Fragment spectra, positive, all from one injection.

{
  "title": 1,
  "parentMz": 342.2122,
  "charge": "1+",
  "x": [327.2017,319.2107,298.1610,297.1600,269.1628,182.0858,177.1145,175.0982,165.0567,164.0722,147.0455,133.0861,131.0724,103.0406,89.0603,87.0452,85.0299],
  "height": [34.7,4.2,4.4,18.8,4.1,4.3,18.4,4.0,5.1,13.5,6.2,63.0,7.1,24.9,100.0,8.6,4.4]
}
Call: Ion C14H32NO8+, likely [M+NH4]+ of C14H28O8; structure open. It comes off at 99 s.
Chance of each structure: OCCOCCOC=COCCOCCOCCOCCO as [M+NH4]+ (in silico), p=12% | CCOC(=O)COCCOCCOCCOCCOCCO as [M+NH4]+, p=7% | NOCCOCCOCCOCCOCCOCCOCCO as [M+H]+, p=4% | other, p=77%
Peak formulas, by exact mass: 177.1145: C11H15NO+• | 147.0455: C9H7O2+ | 133.0861: C6H13O3+ | 89.0603: C4H9O2+ | 87.0452: C4H7O2+

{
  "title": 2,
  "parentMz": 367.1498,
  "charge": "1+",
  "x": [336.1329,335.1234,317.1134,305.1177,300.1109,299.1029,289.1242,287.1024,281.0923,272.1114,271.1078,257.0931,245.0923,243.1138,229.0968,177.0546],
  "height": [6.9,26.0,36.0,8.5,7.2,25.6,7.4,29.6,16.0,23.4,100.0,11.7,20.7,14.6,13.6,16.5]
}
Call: Ion C17H23N2O7+, likely [M+H]+ of C17H22N2O7; structure open. It comes off at 113 s.
Peak formulas, by exact mass: 335.1234: C16H19N2O6+ (CH4O lost) | 317.1134: C16H17N2O5+ (CH6O2 lost) | 299.1029: C16H15N2O4+ (CH8O3 lost) | 287.1024: C15H15N2O4+ (C2H8O3 lost) | 281.0923: C16H13N2O3+ (CH10O4 lost) | 271.1078: C15H15N2O3+ (C2H8O4 lost) | 257.0931: C14H13N2O3+ | 245.0923: C13H13N2O3+ | 243.1138: C14H15N2O2+ | 229.0968: C13H13N2O2+ | 177.0546: C10H9O3+

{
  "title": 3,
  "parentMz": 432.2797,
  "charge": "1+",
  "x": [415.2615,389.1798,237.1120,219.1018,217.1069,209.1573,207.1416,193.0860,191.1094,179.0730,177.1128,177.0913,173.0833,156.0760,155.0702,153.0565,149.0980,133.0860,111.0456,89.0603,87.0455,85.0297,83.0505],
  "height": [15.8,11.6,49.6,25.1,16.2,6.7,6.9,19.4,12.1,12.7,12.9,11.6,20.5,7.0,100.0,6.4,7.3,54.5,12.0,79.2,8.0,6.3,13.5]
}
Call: The ion is C18H42NO10+. It comes off at 116 s.
Peak formulas, by exact mass: 237.1120: C13H17O4+ | 219.1018: C13H15O3+ | 217.1069: C10H17O5+ | 193.0860: C11H13O3+ | 177.1128: C8H17O4+ | 177.0913: C11H13O2+ | 173.0833: C11H11NO+• | 155.0702: C8H11O3+ | 133.0860: C6H13O3+ | 89.0603: C4H9O2+

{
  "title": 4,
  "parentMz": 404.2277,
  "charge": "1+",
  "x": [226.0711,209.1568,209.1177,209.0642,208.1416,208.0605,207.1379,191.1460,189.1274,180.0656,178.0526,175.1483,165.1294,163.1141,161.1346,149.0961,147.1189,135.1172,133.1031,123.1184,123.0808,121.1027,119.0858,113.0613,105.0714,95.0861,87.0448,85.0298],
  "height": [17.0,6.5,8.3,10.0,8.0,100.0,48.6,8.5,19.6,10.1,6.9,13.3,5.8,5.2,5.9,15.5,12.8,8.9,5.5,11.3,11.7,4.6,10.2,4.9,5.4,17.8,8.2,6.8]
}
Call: The ion is C19H34NO8+. It comes off at 117 s.
Peak formulas, by exact mass: 209.1177: C12H17O3+ | 208.0605: C10H10NO4+ | 207.1379: C13H19O2+ | 189.1274: C13H17O+ | 180.0656: C9H10NO3+ | 175.1483: C13H19+ | 149.0961: C10H13O+ | 135.1172: C10H15+ | 123.0808: C8H11O+ | 119.0858: C9H11+ | 95.0861: C7H11+ | 87.0448: C4H7O2+

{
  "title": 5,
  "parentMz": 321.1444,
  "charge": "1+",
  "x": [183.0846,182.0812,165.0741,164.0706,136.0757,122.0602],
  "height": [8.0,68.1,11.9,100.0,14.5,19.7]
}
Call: The ion is C16H21N2O5+. It comes off at 141 s.
Peak formulas, by exact mass: 182.0812: C9H12NO3+ | 164.0706: C9H10NO2+ | 136.0757: C8H10NO+ | 122.0602: C7H8NO+

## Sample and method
Organism: Zea mays
Instrument: Q-Exactive
This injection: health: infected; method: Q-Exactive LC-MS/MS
Dataset: 3D-Maize I
Tags: Maize, Metabolomics, LC-MS/MS
